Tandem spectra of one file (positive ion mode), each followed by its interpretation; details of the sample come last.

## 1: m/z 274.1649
'81.071' '34'
'90.056' '181' (C3H8NO2+ (loss of C10H16O3))
'93.071' '32'
'95.086' '101' (C7H11+ (loss of C6H13NO5))
'97.065' '140' (C6H9O+ (loss of C7H15NO4))
'97.102' '38'
'107.086' '37'
'113.097' '301' (C7H13O+ (loss of C6H11NO4))
'119.086' '35'
'123.081' '36'
'125.097' '57' (C8H13O+ (loss of C5H11NO4))
'137.096' '49' (C9H13O+ (loss of C4H11NO4))
'155.107' '1000' (C9H15O2+ (loss of C4H9NO3))
'161.133' '80' (C12H17+ (loss of CH7NO5))
'165.091' '36'
'179.107' '52' (C11H15O2+ (loss of C2H9NO3))
'179.143' '45' (C12H19O+ (loss of CH5NO4))
'183.102' '39'
'189.128' '59'
'197.118' '61' (C11H17O3+ (loss of C2H7NO2))
'203.128' '64' (C10H19O4+ (loss of C3H5NO))
'207.102' '47' (C12H15O3+ (loss of CH9NO2))
'207.138' '107'
'224.165' '64'
'225.113' '64' (C12H17O4+ (loss of CH7NO))
'239.164' '32'
'242.139' '233' (C12H20NO4+ (loss of CH4O))
'257.139' '37'
Annotation?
Ion formula probably C13H24NO5+. Estimated probability 0.90. Elutes at 6.6 min.

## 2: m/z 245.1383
'93.070' '67' (C7H9+ (loss of C5H12O5))
'95.086' '68' (C7H11+ (loss of C5H10O5))
'105.070' '84' (C8H9+ (loss of C4H12O5))
'107.086' '95' (C8H11+ (loss of C4H10O5))
'111.081' '108' (C7H11O+ (loss of C5H10O4))
'119.086' '62' (C9H11+ (loss of C3H10O5))
'121.102' '70' (C9H13+ (loss of C3H8O5))
'123.081' '209' (C8H11O+ (loss of C4H10O4))
'131.086' '82' (C10H11+ (loss of C2H10O5))
'133.065' '82' (C9H9O+ (loss of C3H12O4))
'135.081' '36'
'135.117' '33'
'137.096' '42' (C9H13O+ (loss of C3H8O4))
'149.096' '128' (C10H13O+ (loss of C2H8O4))
'153.091' '62' (C9H13O2+ (loss of C3H8O3))
'157.086' '42' (C8H13O3+ (loss of C4H8O2))
'165.091' '39'
'167.107' '108' (C10H15O2+ (loss of C2H6O3))
'177.091' '89' (C11H13O2+ (loss of CH8O3))
'177.127' '39'
'181.086' '89' (C10H13O3+ (loss of C2H8O2))
'183.102' '1000' (C10H15O3+ (loss of C2H6O2))
'185.117' '256' (C10H17O3+ (loss of C2H4O2))
'195.138' '44'
'197.117' '96' (C11H17O3+ (loss of CH4O2))
'209.117' '47' (C12H17O3+ (loss of 2 H2O))
'227.128' '240' (C12H19O4+ (loss of H2O))
'245.138' '198' (precursor)
Best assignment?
Ion formula C12H21O5+; adduct and structure open. This ion alone may not settle the call. Estimated probability 0.93. Elutes at 6.6 min.

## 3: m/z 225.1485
'93.070' '21' (C7H9+ (loss of C6H12O3))
'95.086' '36' (C7H11+ (loss of C6H10O3))
'105.070' '33' (C8H9+ (loss of C5H12O3))
'107.086' '29' (C8H11+ (loss of C5H10O3))
'119.086' '41' (C9H11+ (loss of C4H10O3))
'121.101' '1000' (C9H13+ (loss of C4H8O3))
'123.081' '34' (C8H11O+ (loss of C5H10O2))
'123.117' '24' (C9H15+ (loss of C4H6O3))
'137.096' '21'
'149.096' '65' (C10H13O+ (loss of C3H8O2))
'151.075' '29'
'161.133' '114' (C12H17+ (loss of CH2O2 + H2O))
'165.091' '48' (C10H13O2+ (loss of C3H8O))
'179.143' '97' (C12H19O+ (loss of CH2O2))
'193.086' '37'
'207.138' '376' (C13H19O2+ (loss of H2O))
'225.148' '200' (precursor)
Identity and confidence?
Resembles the [M+H]+ spectrum of 2-Methyl-3-methoxy-4-phenylbutyric acid (COC(Cc1ccccc1)C(C)C(=O)O, m/z 209.1172); the precursor differs by +CH4. That gives C13H20O3 ([M+H]+). The formula is firmer than the structure. Elutes at 6.6 min.

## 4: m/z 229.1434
'81.071' '74' (C6H9+ (loss of C6H12O4))
'83.086' '46' (C6H11+ (loss of C6H10O4))
'85.065' '29'
'91.055' '47' (C7H7+ (loss of C5H14O4))
'93.070' '45' (C7H9+ (loss of C5H12O4))
'95.050' '22'
'95.086' '73' (C7H11+ (loss of C5H10O4))
'97.065' '21'
'103.039' '46' (C4H7O3+ (loss of C8H14O))
'107.086' '23'
'109.065' '30'
'109.102' '1000' (C8H13+ (loss of C4H8O4))
'111.081' '45' (C7H11O+ (loss of C5H10O3))
'115.039' '24'
'119.086' '115' (C9H11+ (loss of C3H10O4))
'123.081' '24'
'133.101' '32'
'137.060' '27'
'137.096' '85' (C9H13O+ (loss of C3H8O3))
'151.112' '46' (C10H15O+ (loss of C2H6O3))
'155.107' '114' (C9H15O2+ (loss of C3H6O2))
'165.055' '35'
'169.086' '34'
'169.122' '29'
'173.117' '315' (C9H17O3+ (loss of C3H4O))
'179.107' '66' (C11H15O2+ (loss of CH6O2))
'197.117' '34'
'229.144' '466' (precursor)
What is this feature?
Likely formula C12H20O4 ([M+H]+, ion C12H21O4+). Estimated probability 0.90. Elutes at 6.6 min.

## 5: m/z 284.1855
'93.070' '125' (C7H9+ (loss of C8H17NO4))
'95.086' '61' (C7H11+ (loss of C8H15NO4))
'99.081' '98' (C6H11O+ (loss of C9H15NO3))
'107.086' '44' (C8H11+ (loss of C7H15NO4))
'109.065' '64' (C7H9O+ (loss of C8H17NO3))
'109.102' '214' (C8H13+ (loss of C7H13NO4))
'111.044' '443' (C6H7O2+ (loss of C9H19NO2))
'119.086' '46' (C9H11+ (loss of C6H15NO4))
'121.102' '109' (C9H13+ (loss of C6H13NO4))
'133.101' '45' (C10H13+ (loss of C5H13NO4))
'135.117' '51' (C10H15+ (loss of C5H11NO4))
'145.101' '102' (C11H13+ (loss of C4H13NO4))
'147.117' '38'
'155.107' '59' (C9H15O2+ (loss of C6H11NO2))
'161.133' '75' (C12H17+ (loss of C3H9NO4))
'163.112' '77' (C11H15O+ (loss of C4H11NO3))
'173.096' '231' (C12H13O+ (loss of C3H13NO3))
'181.122' '187' (C11H17O2+ (loss of C4H9NO2))
'183.102' '47' (C10H15O3+ (loss of C5H11NO))
'189.127' '138' (C13H17O+ (loss of C2H9NO3))
'191.107' '268' (C12H15O2+ (loss of C3H11NO2))
'207.138' '250' (C13H19O2+ (loss of C2H7NO2))
'209.117' '1000' (C12H17O3+ (loss of C3H9NO))
'213.128' '48' (C15H17O+ (loss of H9NO3))
'221.154' '34'
'231.138' '58' (C15H19O2+ (loss of 2 H2O + NH3))
'249.149' '265' (C15H21O3+ (loss of H2O + NH3))
'267.159' '467' (C15H23O4+ (loss of NH3))
Which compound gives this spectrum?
Likely formula C15H22O4 ([M+NH4]+, ion C15H26NO4+). Estimated probability 1.00. Elutes at 6.6 min.

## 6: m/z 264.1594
'95.050' '14' (C6H7O+ (loss of C9H15NO2))
'101.060' '170' (C5H9O2+ (loss of C10H13NO))
'105.070' '53' (C8H9+ (loss of C7H13NO3))
'108.081' '20' (C7H10N+ (loss of C8H12O3))
'109.029' '126' (C6H5O2+ (loss of C9H17NO))
'127.076' '21' (C7H11O2+ (loss of C8H11NO))
'150.092' '82' (C9H12NO+ (loss of C6H10O2))
'155.070' '60' (C8H11O3+ (loss of C7H11N))
'159.116' '19' (C12H15+ (loss of C3H7NO3))
'164.107' '20' (C10H14NO+ (loss of C5H8O2))
'187.096' '15'
'187.112' '20' (C13H15O+ (loss of C2H7NO2))
'190.087' '15' (C11H12NO2+ (loss of C4H10O))
'192.102' '168' (C11H14NO2+ (loss of C4H8O))
'194.154' '29' (C12H20NO+ (loss of C3H2O2))
'204.102' '63' (C12H14NO2+ (loss of C3H8O))
'204.138' '79' (C13H18NO+ (loss of C2H4O2))
'205.123' '28' (C13H17O2+ (loss of C2H5NO))
'210.113' '80' (C11H16NO3+ (loss of C4H6))
'215.092' '30'
'222.149' '209' (C13H20NO2+ (loss of C2H2O))
'229.122' '17' (C15H17O2+ (loss of H2O + NH3))
'232.096' '112'
'232.131' '25'
'236.165' '85' (C14H22NO2+ (loss of CO))
'246.150' '32' (C15H20NO2+ (loss of H2O))
'247.133' '193' (C15H19O3+ (loss of NH3))
'264.159' '1000' (precursor)
Which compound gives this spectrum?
Ion formula C15H22NO3+; adduct and structure open. Estimated probability 1.00. Elutes at 6.6 min.

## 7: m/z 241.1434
'81.071' '83' (C6H9+ (loss of C7H12O4))
'91.055' '102' (C7H7+ (loss of C6H14O4))
'93.070' '136' (C7H9+ (loss of C6H12O4))
'107.086' '114' (C8H11+ (loss of C5H10O4))
'109.065' '104' (C7H9O+ (loss of C6H12O3))
'121.065' '413' (C8H9O+ (loss of C5H12O3))
'121.101' '116' (C9H13+ (loss of C4H8O4))
'123.081' '108' (C8H11O+ (loss of C5H10O3))
'135.081' '111' (C9H11O+ (loss of C4H10O3))
'135.117' '108' (C10H15+ (loss of C3H6O4))
'145.101' '116' (C11H13+ (loss of C2H8O4))
'149.060' '83'
'159.117' '208' (C12H15+ (loss of CH6O4))
'163.076' '103' (C10H11O2+ (loss of C3H10O2))
'163.112' '112' (C11H15O+ (loss of C2H6O3))
'167.071' '103' (C9H11O3+ (loss of C4H10O))
'169.101' '321' (C13H13+ (loss of H8O4))
'177.128' '166' (C12H17O+ (loss of CH2O2 + H2O))
'179.107' '292' (C11H15O2+ (loss of C2H6O2))
'181.086' '184' (C10H13O3+ (loss of C3H8O))
'181.122' '109' (C11H17O2+ (loss of C2H4O2))
'187.112' '577' (C13H15O+ (loss of 3 H2O))
'195.138' '202' (C12H19O2+ (loss of CH2O2))
'205.122' '1000' (C13H17O2+ (loss of 2 H2O))
'209.081' '85'
'209.117' '93' (C12H17O3+ (loss of CH4O))
'223.133' '306' (C13H19O3+ (loss of H2O))
'241.143' '357' (precursor)
Which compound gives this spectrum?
Ion formula C13H21O4+; adduct and structure open. Estimated probability 1.00. Elutes at 6.7 min.

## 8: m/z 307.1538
'83.050' '290' (C5H7O+)
'85.029' '183' (C4H5O2+)
'99.045' '209' (C5H7O2+)
'109.065' '384' (C7H9O+ (loss of C10H14O4))
'109.102' '670' (C8H13+ (loss of C9H10O5))
'137.060' '186' (C8H9O2+ (loss of C9H14O3))
'145.101' '428' (C11H13+ (loss of C6H10O5))
'151.076' '314' (C9H11O2+ (loss of C8H12O3))
'159.117' '190' (C12H15+ (loss of C5H8O5))
'171.117' '208' (C13H15+ (loss of C4H8O5))
'173.096' '416' (C12H13O+ (loss of C5H10O4))
'185.133' '231' (C14H17+ (loss of C3H6O5))
'187.112' '334' (C13H15O+ (loss of C4H8O4))
'189.127' '289' (C13H17O+ (loss of C4H6O4))
'191.071' '168' (C11H11O3+ (loss of C6H12O2))
'215.107' '223' (C14H15O2+ (loss of C3H8O3))
'229.122' '300' (C15H17O2+ (loss of C2H6O3))
'229.158' '191'
'231.138' '304' (C15H19O2+ (loss of C2H4O3))
'233.117' '177'
'245.153' '205' (C16H21O2+ (loss of CH2O3))
'247.133' '262' (C15H19O3+ (loss of C2H4O2))
'249.149' '180' (C15H21O3+ (loss of C2H2O2))
'271.170' '282'
'275.129' '203' (C16H19O4+ (loss of CH4O))
'289.144' '297' (C17H21O4+ (loss of H2O))
'289.180' '524'
'307.153' '1000' (precursor)
Which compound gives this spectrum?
Ion formula C17H23O5+; adduct and structure open. Estimated probability 1.00. Elutes at 6.7 min.
Chance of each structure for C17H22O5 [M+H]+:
Tenulin, CC1CC2OC(=O)C3(C)C2C(OC3(C)O)C2(C)C(=O)C=CC12: 39%
COC1C2=C(C)C(=O)OC2(OC)C=C2C(=O)CCC(C)C21C: 16%
none of these: 45%

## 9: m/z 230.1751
'83.086' '21' (C6H11+ (loss of C6H13NO3))
'85.065' '25' (C5H9O+ (loss of C7H15NO2))
'107.086' '35' (C8H11+ (loss of C4H13NO3))
'109.102' '71' (C8H13+ (loss of C4H11NO3))
'111.081' '59' (C7H11O+ (loss of C5H13NO2))
'114.092' '38'
'119.086' '65' (C9H11+ (loss of C3H13NO3))
'121.101' '250' (C9H13+ (loss of C3H11NO3))
'135.117' '58' (C10H15+ (loss of C2H9NO3))
'137.096' '349' (C9H13O+ (loss of C3H11NO2))
'149.133' '214' (C11H17+ (loss of CH7NO3))
'153.127' '40' (C10H17O+ (loss of C2H7NO2))
'155.107' '29' (C9H15O2+ (loss of C3H9NO))
'159.117' '34'
'167.143' '33' (C11H19O+ (loss of CH5NO2))
'177.128' '333' (C12H17O+ (loss of 2 H2O + NH3))
'195.138' '1000' (C12H19O2+ (loss of H2O + NH3))
'213.149' '130' (C12H21O3+ (loss of NH3))
What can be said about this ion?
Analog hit: 2-((1S)-1-Hydroxypentyl)-4-methoxy-2,3-dihydropyran-6-one | CCCCC(O)C1CC(OC)=CC(=O)O1 | [M+NH4]+ | delta -1.9793 | +CH2 -O. So [M+NH4]+ of C12H20O3. Treat the relationship as a lead only. Elutes at 6.7 min.

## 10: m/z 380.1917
'83.050' '75' (C5H7O+)
'97.065' '71' (C6H9O+)
'101.060' '603' (C5H9O2+)
'111.044' '455' (C6H7O2+)
'115.039' '59' (C5H7O3+)
'115.076' '183' (C6H11O2+)
'123.081' '69' (C8H11O+)
'129.055' '1000' (C6H9O3+)
'143.070' '187' (C7H11O3+)
'149.096' '85' (C10H13O+)
'161.081' '182' (C7H13O4+)
'167.107' '129' (C10H15O2+)
'171.065' '42' (C8H11O4+)
'185.081' '96' (C9H13O4+ (loss of C7H17NO5))
'197.117' '113' (C11H17O3+ (loss of C5H13NO6))
'203.092' '458' (C9H15O5+ (loss of C7H15NO4))
'217.107' '667' (C10H17O5+ (loss of C6H13NO4))
'285.148' '57'
'285.185' '44'
'299.167' '43'
'317.174' '58'
'327.159' '60'
'331.191' '47'
'345.155' '857' (C16H25O8+ (loss of H2O + NH3))
'348.144' '42'
'363.142' '48'
'363.179' '176'
'363.217' '85'
Which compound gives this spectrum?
Likely formula C16H26O9 ([M+NH4]+, ion C16H30NO9+). Class: Glycerolipids. Estimated probability 0.98. Elutes at 6.7 min.

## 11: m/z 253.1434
'105.070' '320' (C8H9+ (loss of C6H12O4))
'107.086' '322' (C8H11+ (loss of C6H10O4))
'109.065' '298' (C7H9O+ (loss of C7H12O3))
'119.086' '362' (C9H11+ (loss of C5H10O4))
'123.081' '320' (C8H11O+ (loss of C6H10O3))
'133.101' '412' (C10H13+ (loss of C4H8O4))
'135.081' '286' (C9H11O+ (loss of C5H10O3))
'137.060' '338' (C8H9O2+ (loss of C6H12O2))
'147.081' '331' (C10H11O+ (loss of C4H10O3))
'149.096' '380' (C10H13O+ (loss of C4H8O3))
'151.076' '278' (C9H11O2+ (loss of C5H10O2))
'161.060' '271'
'161.096' '561' (C11H13O+ (loss of C3H8O3))
'165.091' '1000' (C10H13O2+ (loss of C4H8O2))
'175.076' '309' (C11H11O2+ (loss of C3H10O2))
'175.112' '645' (C12H15O+ (loss of C2H6O3))
'179.071' '434' (C10H11O3+ (loss of C4H10O))
'179.106' '501' (C11H15O2+ (loss of C3H6O2))
'193.086' '618' (C11H13O3+ (loss of C3H8O))
'193.123' '950' (C12H17O2+ (loss of C2H4O2))
'195.102' '410' (C11H15O3+ (loss of C3H6O))
'203.107' '387' (C13H15O2+ (loss of CH6O2))
'207.138' '331' (C13H19O2+ (loss of CH2O2))
'209.117' '388' (C12H17O3+ (loss of C2H4O))
'221.082' '325'
'221.116' '852'
'235.133' '641' (C14H19O3+ (loss of H2O))
'253.143' '790' (precursor)
Best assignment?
Ion formula C14H21O4+; adduct and structure open. Estimated probability 1.00. Elutes at 6.7 min.

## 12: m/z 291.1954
'83.050' '92' (C5H7O+)
'85.065' '580' (C5H9O+)
'95.086' '73' (C7H11+ (loss of C11H16O3))
'107.086' '71' (C8H11+ (loss of C10H16O3))
'109.065' '86' (C7H9O+ (loss of C11H18O2))
'119.086' '84' (C9H11+ (loss of C9H16O3))
'123.081' '73' (C8H11O+ (loss of C10H16O2))
'124.076' '713'
'133.101' '100' (C10H13+ (loss of C8H14O3))
'135.081' '69' (C9H11O+ (loss of C9H16O2))
'149.096' '91' (C10H13O+ (loss of C8H14O2))
'151.075' '71' (C9H11O2+ (loss of C9H16O))
'157.101' '86' (C12H13+ (loss of C6H14O3))
'163.112' '70' (C11H15O+ (loss of C7H12O2))
'171.117' '133' (C13H15+ (loss of C5H12O3))
'185.132' '83' (C14H17+ (loss of C4H10O3))
'189.127' '354' (C13H17O+ (loss of C5H10O2))
'199.112' '75'
'207.138' '556' (C13H19O2+ (loss of C5H8O))
'213.128' '92' (C15H17O+ (loss of C3H10O2))
'217.122' '93' (C14H17O2+ (loss of C4H10O))
'231.137' '95'
'231.174' '71'
'245.190' '106' (C17H25O+ (loss of CH2O2))
'255.174' '123' (C18H23O+ (loss of 2 H2O))
'273.150' '117'
'273.185' '1000' (C18H25O2+ (loss of H2O))
'291.196' '178' (precursor)
Best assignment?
Ion formula C18H27O3+; adduct and structure open. Estimated probability 1.00. Elutes at 6.7 min.

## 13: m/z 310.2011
'137.096' '900' (C9H13O+ (loss of C8H15NO3))
'211.133' '1000' (C12H19O3+ (loss of C5H9NO))
'275.128' '29'
'275.164' '41'
'278.139' '30'
'293.138' '56'
'293.174' '35'
'310.201' '231' (precursor)
What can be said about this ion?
Ion formula C17H28NO4+; adduct and structure open. Estimated probability 1.00. Elutes at 6.8 min.

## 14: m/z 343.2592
'114.092' '1000' (C6H12NO+)
'129.091' '70' (C7H13O2+)
'146.118' '142' (C7H16NO2+ (loss of C11H19NO2))
'197.165' '27'
'198.149' '25'
'227.175' '23'
'228.160' '39'
'241.191' '40' (C13H25N2O2+ (loss of C5H10O2))
'242.175' '265' (C13H24NO3+ (loss of C5H11NO))
'259.202' '177' (C13H27N2O3+ (loss of C5H8O))
'311.233' '30'
'343.259' '263' (precursor)
Identity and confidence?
Likely formula C18H34N2O4 ([M+H]+, ion C18H35N2O4+). Class: Fatty Acyls. Estimated probability 1.00. Elutes at 6.8 min.

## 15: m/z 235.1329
'105.070' '104' (C8H9+ (loss of C6H10O3))
'119.086' '137' (C9H11+ (loss of C5H8O3))
'123.081' '93' (C8H11O+ (loss of C6H8O2))
'125.060' '87' (C7H9O2+ (loss of C7H10O))
'131.086' '106' (C10H11+ (loss of C4H8O3))
'133.101' '98' (C10H13+ (loss of C4H6O3))
'137.096' '92' (C9H13O+ (loss of C5H6O2))
'138.104' '287'
'147.080' '130' (C10H11O+ (loss of C4H8O2))
'147.117' '122' (C11H15+ (loss of C3H4O3))
'149.096' '89' (C10H13O+ (loss of C4H6O2))
'151.075' '142' (C9H11O2+ (loss of C5H8O))
'157.101' '155' (C12H13+ (loss of C2H6O3))
'161.060' '101' (C10H9O2+ (loss of C4H10O))
'161.096' '179' (C11H13O+ (loss of C3H6O2))
'171.117' '128' (C13H15+ (loss of CH2O2 + H2O))
'175.076' '232' (C11H11O2+ (loss of C3H8O))
'175.112' '342' (C12H15O+ (loss of C2H4O2))
'176.047' '141'
'177.091' '97' (C11H13O2+ (loss of C3H6O))
'179.070' '221' (C10H11O3+ (loss of C4H8))
'189.127' '282' (C13H17O+ (loss of CH2O2))
'193.122' '128' (C12H17O2+ (loss of C2H2O))
'199.112' '84' (C14H15O+ (loss of 2 H2O))
'203.070' '178'
'203.106' '121'
'217.122' '533' (C14H17O2+ (loss of H2O))
'235.132' '1000' (precursor)
What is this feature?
Ion formula C14H19O3+; adduct and structure open. Estimated probability 1.00. Elutes at 6.8 min.

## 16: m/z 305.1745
'95.086' '82' (C7H11+)
'107.086' '75' (C8H11+ (loss of C10H14O4))
'109.065' '78' (C7H9O+ (loss of C11H16O3))
'109.102' '97' (C8H13+ (loss of C10H12O4))
'135.081' '79' (C9H11O+ (loss of C9H14O3))
'137.059' '90' (C8H9O2+ (loss of C10H16O2))
'137.096' '61' (C9H13O+ (loss of C9H12O3))
'143.086' '69' (C11H11+ (loss of C7H14O4))
'151.075' '127' (C9H11O2+ (loss of C9H14O2))
'157.101' '72' (C12H13+ (loss of C6H12O4))
'159.116' '61' (C12H15+ (loss of C6H10O4))
'161.096' '79' (C11H13O+ (loss of C7H12O3))
'175.075' '84' (C11H11O2+ (loss of C7H14O2))
'185.096' '77' (C13H13O+ (loss of C5H12O3))
'187.112' '67' (C13H15O+ (loss of C5H10O3))
'189.091' '235' (C12H13O2+ (loss of C6H12O2))
'203.106' '92'
'227.108' '71'
'227.143' '274' (C16H19O+ (loss of C2H6O3))
'231.101' '250' (C14H15O3+ (loss of C4H10O))
'241.159' '60' (C17H21O+ (loss of CH2O2 + H2O))
'245.116' '80'
'245.153' '243' (C16H21O2+ (loss of C2H4O2))
'259.170' '70' (C17H23O2+ (loss of CH2O2))
'269.154' '173' (C18H21O2+ (loss of 2 H2O))
'273.112' '71'
'287.164' '409' (C18H23O3+ (loss of H2O))
'305.175' '1000' (precursor)
What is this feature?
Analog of parthenolide (C=C1C(=O)OC2C1CCC(C)=CCCC1(C)OC21); mass difference +56.0262, +C3H4O. So [M+H]+ of C18H24O4. The scaffold is a hypothesis. Elutes at 6.9 min.

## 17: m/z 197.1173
'79.055' '72' (C6H7+ (loss of C5H10O3))
'81.071' '67' (C6H9+ (loss of C5H8O3))
'91.055' '67' (C7H7+ (loss of C4H10O3))
'93.070' '54' (C7H9+ (loss of C4H8O3))
'95.050' '38'
'95.086' '268' (C7H11+ (loss of C4H6O3))
'105.070' '276' (C8H9+ (loss of C3H8O3))
'107.086' '28'
'109.065' '56' (C7H9O+ (loss of C4H8O2))
'109.102' '99' (C8H13+ (loss of C3H4O3))
'113.060' '26'
'119.086' '404' (C9H11+ (loss of C2H6O3))
'121.101' '29'
'123.081' '1000' (C8H11O+ (loss of C3H6O2))
'133.065' '45' (C9H9O+ (loss of C2H8O2))
'133.101' '21'
'137.060' '60' (C8H9O2+ (loss of C3H8O))
'137.096' '452' (C9H13O+ (loss of C2H4O2))
'139.075' '30'
'147.081' '101' (C10H11O+ (loss of CH6O2))
'151.075' '650' (C9H11O2+ (loss of C2H6O))
'151.111' '27'
'161.133' '52'
'165.055' '39'
'165.091' '401' (C10H13O2+ (loss of CH4O))
'179.107' '33'
'179.143' '43'
'197.117' '103' (precursor)
Identity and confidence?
Ion formula C11H17O3+; adduct and structure open. Estimated probability 1.00. Elutes at 6.9 min.

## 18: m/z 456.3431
'96.081' '39'
'113.108' '30'
'114.092' '1000' (C6H12NO+)
'129.091' '70' (C7H13O2+)
'146.118' '85' (C7H16NO2+)
'197.165' '28'
'198.149' '24'
'209.165' '47' (C12H21N2O+)
'227.176' '44' (C12H23N2O2+)
'228.160' '98' (C12H22NO3+)
'241.191' '65' (C13H25N2O2+)
'242.175' '333' (C13H24NO3+)
'259.202' '157' (C13H27N2O3+ (loss of C11H19NO2))
'311.233' '30'
'341.244' '80' (C18H33N2O4+ (loss of C6H13NO))
'354.275' '114' (C19H36N3O3+ (loss of C5H10O2))
'355.259' '215' (C19H35N2O4+ (loss of C5H11NO))
'372.286' '131' (C19H38N3O4+ (loss of C5H8O))
'424.317' '40' (C23H42N3O4+ (loss of CH4O))
'438.333' '50' (C24H44N3O4+ (loss of H2O))
'456.343' '486' (precursor)
What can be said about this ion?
Likely formula C24H45N3O5 ([M+H]+, ion C24H46N3O5+). Class: Fatty Acyls. Estimated probability 0.98. Elutes at 6.9 min.

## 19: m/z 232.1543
'81.070' '40' (C6H9+ (loss of C5H13NO4))
'93.070' '23'
'95.086' '114' (C7H11+ (loss of C4H11NO4))
'97.065' '25'
'105.070' '58' (C8H9+ (loss of C3H13NO4))
'109.102' '129' (C8H13+ (loss of C3H9NO4))
'113.060' '78' (C6H9O2+ (loss of C5H13NO2))
'119.086' '144' (C9H11+ (loss of C2H11NO4))
'123.081' '300' (C8H11O+ (loss of C3H11NO3))
'137.060' '23'
'137.096' '408' (C9H13O+ (loss of C2H9NO3))
'139.076' '110' (C8H11O2+ (loss of C3H11NO2))
'141.091' '50' (C8H13O2+ (loss of C3H9NO2))
'147.081' '41' (C10H11O+ (loss of CH11NO3))
'151.076' '459' (C9H11O2+ (loss of C2H11NO2))
'155.107' '289' (C9H15O2+ (loss of C2H7NO2))
'158.060' '121'
'165.091' '1000' (C10H13O2+ (loss of CH9NO2))
'169.086' '58' (C9H13O3+ (loss of C2H9NO))
'169.122' '38'
'173.081' '58' (C8H13O4+ (loss of C3H9N))
'183.102' '122' (C10H15O3+ (loss of CH7NO))
'187.097' '63' (C9H15O4+ (loss of C2H7N))
'197.117' '342' (C11H17O3+ (loss of H2O + NH3))
'200.070' '61'
'201.112' '357' (C10H17O4+ (loss of CH5N))
'215.107' '153'
'215.128' '345' (C11H19O4+ (loss of NH3))
Which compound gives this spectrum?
Ion formula C11H22NO4+; adduct and structure open. Estimated probability 1.00. Elutes at 6.9 min.

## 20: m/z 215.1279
'79.055' '83' (C6H7+ (loss of C5H12O4))
'81.071' '143' (C6H9+ (loss of C5H10O4))
'91.055' '91' (C7H7+ (loss of C4H12O4))
'93.070' '86' (C7H9+ (loss of C4H10O4))
'95.086' '342' (C7H11+ (loss of C4H8O4))
'97.065' '60' (C6H9O+ (loss of C5H10O3))
'105.070' '133' (C8H9+ (loss of C3H10O4))
'109.102' '207' (C8H13+ (loss of C3H6O4))
'119.086' '480' (C9H11+ (loss of C2H8O4))
'121.102' '50' (C9H13+ (loss of C2H6O4))
'123.081' '1000' (C8H11O+ (loss of C3H8O3))
'133.065' '46' (C9H9O+ (loss of C2H10O3))
'137.096' '790' (C9H13O+ (loss of C2H6O3))
'139.076' '66' (C8H11O2+ (loss of C3H8O2))
'141.091' '49' (C8H13O2+ (loss of C3H6O2))
'147.081' '89' (C10H11O+ (loss of CH8O3))
'151.076' '528' (C9H11O2+ (loss of C2H8O2))
'155.071' '62' (C8H11O3+ (loss of C3H8O))
'155.107' '250' (C9H15O2+ (loss of C2H4O2))
'161.133' '76'
'165.091' '694' (C10H13O2+ (loss of CH6O2))
'169.086' '57' (C9H13O3+ (loss of C2H6O))
'179.143' '61'
'183.102' '184' (C10H15O3+ (loss of CH4O))
'187.097' '74' (C9H15O4+ (loss of C2H4))
'197.117' '104' (C11H17O3+ (loss of H2O))
'201.112' '243' (C10H17O4+ (loss of CH2))
'215.126' '46'
Identity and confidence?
Ion formula C11H19O4+; adduct and structure open. Estimated probability 1.00. Possibly an in-source product of scan 19. Elutes at 6.9 min.

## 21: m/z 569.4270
'96.081' '52' (C6H10N+)
'113.108' '30'
'114.092' '1000' (C6H12NO+)
'129.091' '70' (C7H13O2+)
'146.118' '53' (C7H16NO2+)
'197.165' '32'
'209.166' '92' (C12H21N2O+)
'226.191' '20'
'227.176' '58' (C12H23N2O2+)
'228.159' '150' (C12H22NO3+)
'241.190' '39'
'242.175' '320' (C13H24NO3+)
'259.202' '136' (C13H27N2O3+)
'322.250' '48' (C18H32N3O2+)
'340.261' '27'
'341.242' '93'
'354.275' '74' (C19H36N3O3+)
'355.260' '210' (C19H35N2O4+)
'372.285' '115' (C19H38N3O4+ (loss of C11H19NO2))
'424.313' '41'
'454.330' '31'
'467.357' '123'
'468.343' '135' (C25H46N3O5+ (loss of C5H11NO))
'485.371' '99' (C25H49N4O5+ (loss of C5H8O))
'551.416' '59'
'569.427' '647' (precursor)
Identity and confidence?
Likely formula C30H56N4O6 ([M+H]+, ion C30H57N4O6+). Class: Fatty Acyls. Estimated probability 0.99. Elutes at 7.0 min.
Chance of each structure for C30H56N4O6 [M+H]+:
CCCCC(=O)NCCCCCC(=O)NCCCCCC(=O)NCCCCCC(=O)NCCCCCC(=O)OC (in silico): 14%
none of these: 86%

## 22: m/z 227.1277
'90.977' '55'
'93.070' '33'
'95.050' '37'
'95.086' '35'
'97.065' '48' (C6H9O+ (loss of C6H10O3))
'99.045' '73' (C5H7O2+ (loss of C7H12O2))
'107.086' '148' (C8H11+ (loss of C4H8O4))
'109.065' '42' (C7H9O+ (loss of C5H10O3))
'109.101' '36'
'113.060' '35'
'121.102' '49' (C9H13+ (loss of C3H6O4))
'123.081' '45' (C8H11O+ (loss of C4H8O3))
'125.024' '68' (C6H5O3+ (loss of C6H14O))
'129.091' '50' (C7H13O2+ (loss of C5H6O2))
'131.086' '35'
'135.081' '36'
'135.117' '32'
'139.039' '273' (C7H7O3+ (loss of C5H12O))
'149.096' '271' (C10H13O+ (loss of C2H6O3))
'149.133' '51' (C11H17+ (loss of CH2O4))
'151.112' '57' (C10H15O+ (loss of C2H4O3))
'167.107' '88' (C10H15O2+ (loss of C2H4O2))
'177.091' '403' (C11H13O2+ (loss of CH6O2))
'191.143' '60'
'195.102' '1000' (C11H15O3+ (loss of CH4O))
'209.117' '34'
'209.154' '55'
'227.128' '76' (precursor)
What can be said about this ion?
Ion formula C12H19O4+; adduct and structure open. Estimated probability 1.00. Elutes at 7.0 min.

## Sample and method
Source given for the study: environmental samples
Instrument: Q Exactive
Study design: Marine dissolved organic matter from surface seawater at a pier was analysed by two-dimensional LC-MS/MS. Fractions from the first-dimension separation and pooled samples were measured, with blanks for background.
Method: acidic mobile phase
Material: seawater dissolved organic matter
Setting: surface seawater, pier
Data set: 2D-DOM I
